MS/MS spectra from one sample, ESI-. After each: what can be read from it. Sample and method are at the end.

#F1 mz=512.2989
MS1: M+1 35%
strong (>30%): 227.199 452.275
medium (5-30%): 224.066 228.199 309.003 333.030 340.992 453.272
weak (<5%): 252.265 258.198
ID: Fragments are those of a lysophosphatidylcholine. Mass fits LPC 14:0, C22H46NO7P, as [M+HCOO]-. RT = 3.9 min Energy setting: 20.

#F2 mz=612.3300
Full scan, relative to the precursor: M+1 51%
strong (>30%): 327.231 [C22H31O2-] 552.306 [C29H47NO7P- (C2H4O2 lost)]
medium (5-30%): 111.040 131.087 224.072 225.073 283.239 328.227 [C21H30NO2-] 344.994 380.973 383.723 399.005 427.011 429.043 463.048 469.018 488.021 552.477 553.310
weak (<5%): 324.907 534.040 554.719
ID: LPC 22:6, C30H50NO7P, [M+HCOO]-; lysophosphatidylcholine by its class-specific fragments. Double-bond position and branching are not determined. RT = 4.2 min Energy setting: 20.

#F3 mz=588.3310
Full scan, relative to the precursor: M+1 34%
strong (>30%): 259.238 303.233 528.310 [C27H47NO7P- (C2H4O2 lost)]
medium (5-30%): 168.045 [C11H6NO-] 205.194 224.071 [C14H10NO2-] 267.009 273.036 429.009 542.306
weak (<5%): 261.009 303.871 370.011 444.000 528.625 529.032 529.301
ID: Lipid: LPC 20:4 (C28H50NO7P, [M+HCOO]-). RT = 4.3 min Energy setting: 20.

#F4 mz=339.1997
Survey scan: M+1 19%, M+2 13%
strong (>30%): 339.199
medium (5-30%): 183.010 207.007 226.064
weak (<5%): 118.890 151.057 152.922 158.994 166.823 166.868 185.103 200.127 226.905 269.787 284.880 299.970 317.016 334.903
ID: No confident match or formula. RT = 4.4 min Energy setting: 20.

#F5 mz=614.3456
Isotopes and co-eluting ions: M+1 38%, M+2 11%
strong (>30%): 329.247 [C22H33O2-] 554.322 [C29H49NO7P- (C2H4O2 lost)]
medium (5-30%): 132.043 206.986 224.071 [C14H10NO2-] 295.128 300.994 429.998 432.204 464.017 516.293
weak (<5%): 109.049 254.986 329.834 375.996 376.983 388.998 440.242 446.996 554.612 555.326 587.770
ID: LPC 22:5, C30H52NO7P, [M+HCOO]-; lysophosphatidylcholine by its class-specific fragments. The chain is known only by its carbons and double bonds. RT = 4.4 min Energy setting: 20.

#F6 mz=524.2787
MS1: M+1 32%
strong (>30%): 191.179 196.036 278.135 283.246 327.232 [C22H31O2-] 464.308
medium (5-30%): 152.995 [C3H6O5P-] 229.199 404.979 411.039 464.749 465.310
weak (<5%): 115.839 196.070 230.273 252.104 278.201 494.254
ID: Lipid: LPE 22:6 (C27H44NO7P, [M-H]-). RT = 4.4 min Energy setting: 20.

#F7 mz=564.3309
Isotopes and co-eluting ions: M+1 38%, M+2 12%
strong (>30%): 279.232 [C18H31O2-]
medium (5-30%): 351.971 504.311
weak (<5%): 224.072 [C14H10NO2-] 280.235 441.038 508.343
ID: LPC 18:2, C26H50NO7P, [M+HCOO]-; lysophosphatidylcholine by its class-specific fragments. RT = 4.4 min Energy setting: 20.

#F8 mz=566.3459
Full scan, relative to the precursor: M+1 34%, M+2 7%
strong (>30%): 281.249 [C18H33O2-] 506.325 [C25H49NO7P- (C2H4O2 lost)]
medium (5-30%): 164.929 168.040 242.078 [C7H17NO6P-] 329.031 343.001 506.259
weak (<5%): 208.982 279.227 280.240 282.253 306.246 331.011 341.093 442.988 461.259 486.963 497.010
ID: lysophosphatidylcholine; LPC 18:1; C26H52NO7P; [M+HCOO]-. RT = 4.7 min Energy setting: 20.

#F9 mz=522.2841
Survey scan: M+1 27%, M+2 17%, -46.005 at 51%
strong (>30%): 152.995 [C3H6O5P-] 435.250 [C21H40O7P- (C3H5NO2 lost)]
medium (5-30%): 171.008
weak (<5%): 153.050 153.197 463.349 478.308 485.421
ID: The ion is C24H45NO9P-. Likely class: Glycerophospholipids. Estimated probability 1.00. RT = 4.8 min Energy setting: 20.

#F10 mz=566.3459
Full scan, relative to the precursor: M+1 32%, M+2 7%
strong (>30%): 281.249 [C18H33O2-]
medium (5-30%): 282.253 506.324 [C25H49NO7P- (C2H4O2 lost)]
weak (<5%): 242.083 507.327
ID: LPC 18:1, C26H52NO7P, [M+HCOO]-; lysophosphatidylcholine by its class-specific fragments. RT = 5.0 min Energy setting: 20.

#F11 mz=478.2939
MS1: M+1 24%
strong (>30%): 281.249 [C18H33O2-]
medium (5-30%): 171.004 196.037 [C5H11NO5P-] 282.246
ID: Lipid: LPE 18:1 (C23H46NO7P, [M-H]-). RT = 5.1 min Energy setting: 40.

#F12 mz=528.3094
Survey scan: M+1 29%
strong (>30%): 331.263 [C22H35O2-]
medium (5-30%): 239.011 [C10H8O5P-] 332.263 344.240 380.009 528.311 [C27H47NO7P- (precursor)]
weak (<5%): 140.011 331.363 468.339
ID: [M-H]- of LPE 22:4, C27H48NO7P (rule-based lipid annotation). RT = 5.3 min Energy setting: 20.

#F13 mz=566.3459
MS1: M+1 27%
strong (>30%): 281.248 [C18H33O2-] 506.328
medium (5-30%): 224.068 [C7H15NO5P-] 242.077 281.156 282.247
weak (<5%): 424.194 507.333
ID: C27H53NO9P-; most likely C26H52NO7P as [M+HCOO]-. No structure assigned. Likely class: Glycerophospholipids. Estimated probability 0.99. RT = 5.4 min Energy setting: 20.

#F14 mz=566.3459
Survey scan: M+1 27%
strong (>30%): 281.248 [C18H33O2-]
medium (5-30%): 168.043 [C4H11NO4P-]
weak (<5%): 224.065
ID: C27H53NO9P-; most likely C26H52NO7P as [M+HCOO]-. No structure assigned. Likely class: Glycerophospholipids. Estimated probability 0.96. RT = 5.4 min Energy setting: 40.

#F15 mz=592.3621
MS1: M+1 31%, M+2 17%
strong (>30%): 307.263 [C20H35O2-] 532.342
medium (5-30%): 329.025 429.022
weak (<5%): 105.033 159.062 242.077 308.266 321.707 408.020 533.006 546.282
ID: lysophosphatidylcholine; LPC 20:2; C28H54NO7P; [M+HCOO]-. RT = 5.4 min Energy setting: 20.

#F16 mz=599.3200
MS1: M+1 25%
strong (>30%): 599.318 [C27H52O12P- (precursor)]
medium (5-30%): 152.995 [C3H6O5P-] 241.012 [C6H10O8P-] 283.265 331.981 419.257 432.977
weak (<5%): 109.000 159.011 247.173 283.696 284.001 284.868 315.050 327.004 390.974 404.656 441.007 485.330 491.407 551.643 555.317
ID: [M-H]- of LPI 18:0, C27H53O12P (rule-based lipid annotation). RT = 5.5 min Energy setting: 20.

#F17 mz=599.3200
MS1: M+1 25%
strong (>30%): 152.995 [C3H6O5P-] 283.265
medium (5-30%): 157.051 [C7H9O4-] 241.011 [C6H10O8P-] 284.264 292.983 303.046 311.016 [C9H12O10P-] 395.054
weak (<5%): 153.098 223.001 241.241 315.051
ID: Level 3: LPI 18:0 | C27H53O12P | [M-H]-. The spectrum gives chain length, not branching or attachment site. RT = 5.5 min Energy setting: 40.

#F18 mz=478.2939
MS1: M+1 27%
strong (>30%): 140.011 [C2H7NO4P-] 169.009 214.047 [C5H13NO6P-] 281.247 [C18H33O2-]
medium (5-30%): 214.068 281.872
weak (<5%): 175.796
ID: Level 3: LPE 18:1 | C23H46NO7P | [M-H]-. RT = 5.5 min Energy setting: 40.

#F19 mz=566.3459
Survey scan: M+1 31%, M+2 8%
strong (>30%): 281.248 [C18H33O2-]
medium (5-30%): 282.253 302.985 373.271 375.009
weak (<5%): 232.008 272.989 356.010 399.407 422.983
ID: Lipid LPC 18:1 (C26H52NO7P, [M+HCOO]-); chains and positions are not fixed. Estimated probability 1.00. RT = 5.6 min Energy setting: 40.

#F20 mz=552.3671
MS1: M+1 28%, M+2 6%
strong (>30%): 168.042 [C4H11NO4P-] 403.261 [C21H40O5P-] 492.344 [C25H51NO6P- (C2H4O2 lost)]
medium (5-30%): 134.985 [C3H4O4P-] 404.269 498.447
weak (<5%): 168.081 403.708 429.772 492.709 493.590
ID: Tentative composition C27H55NO8P-. Estimated probability 0.86. RT = 5.8 min Energy setting: 40.

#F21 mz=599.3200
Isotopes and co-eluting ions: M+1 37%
strong (>30%): 152.997 241.010 [C6H10O8P-] 283.263 [C18H35O2-] 299.010 315.047 [C9H16O10P-] 456.969
medium (5-30%): 159.005 [C2H8O6P-] 266.987 267.046 272.009 [C10H9O7P-•] 304.987 317.017 340.978 352.690 372.999 398.985 406.966 413.054 415.042 436.981 478.978 492.990
ID: LPI 18:0, C27H53O12P, [M-H]-; lysophosphatidylinositol by its class-specific fragments. RT = 5.9 min Energy setting: 40.

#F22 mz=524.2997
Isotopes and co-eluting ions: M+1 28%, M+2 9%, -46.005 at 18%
strong (>30%): 152.995 [C3H6O5P-]
medium (5-30%): 168.978 248.990 266.985 280.007 284.973 341.040 389.989 437.265 [C21H42O7P- (C3H5NO2 lost)] 464.036 464.316 524.301 [C24H47NO9P- (precursor)]
weak (<5%): 153.043 209.000 [C9H6O4P-] 264.000 274.009 296.014 393.245 426.987 478.339 511.759
ID: The ion is C24H47NO9P-. Likely class: Glycerophospholipids. Estimated probability 0.97. RT = 6.0 min Energy setting: 20.

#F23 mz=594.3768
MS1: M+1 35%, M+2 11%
strong (>30%): 309.280 [C20H37O2-] 534.354 [C27H53NO7P- (C2H4O2 lost)]
medium (5-30%): 127.037 131.032 199.095 310.280 457.010 485.006
weak (<5%): 123.000 224.124 283.265 309.350 310.317 312.765 360.993 467.022 467.080 480.314 491.037 536.342 574.953 594.370 [C29H57NO9P- (precursor)]
ID: Lipid: LPC 20:1 (C28H56NO7P, [M+HCOO]-). RT = 6.3 min Energy setting: 20.

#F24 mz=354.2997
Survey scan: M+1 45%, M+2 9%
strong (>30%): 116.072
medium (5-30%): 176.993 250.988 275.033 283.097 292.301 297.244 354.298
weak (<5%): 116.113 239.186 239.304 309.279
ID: Unknown. RT = 6.6 min Energy setting: 20.

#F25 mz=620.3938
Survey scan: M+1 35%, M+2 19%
strong (>30%): 335.294 [C22H39O2-] 560.370 [C29H55NO7P- (C2H4O2 lost)]
medium (5-30%): 112.985 113.061 [C6H9O2-] 123.010 157.083 215.007 224.068 [C7H15NO5P-] 242.082 [C14H12NO3-] 257.142 334.934 336.298 369.007 374.217 456.985 459.995 480.378 497.982 516.980 560.441 561.378 620.388 [C31H59NO9P- (precursor)]
ID: Level 3: LPC 22:2 | C30H58NO7P | [M+HCOO]-. Double-bond position and branching are not determined. RT = 6.8 min Energy setting: 20.

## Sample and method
MS platform: Agilent 6560 Ion Mobility
Preparation in this study: Cell lysis, methanol protein precipitation, MTBE liquid-liquid extraction with SPLASH LIPIDOMIX; hydrophobic phase analysed by reversed-phase LC-MS (Hypersil GOLD aQ) on Agilent 6560 ion mobility, negative mode.
Run type: pooled QC
Method: negative mode, DDA, reversed phase lipidomics
Run details: material: Kidney; chromatography: Reversed phase; Thermo Hypersil GOLD aQ (100 x 2.1mm,1.9um)
Dataset: Hypertonic stress promotes intracellular lipid accumulation via glutamine anaplerosis
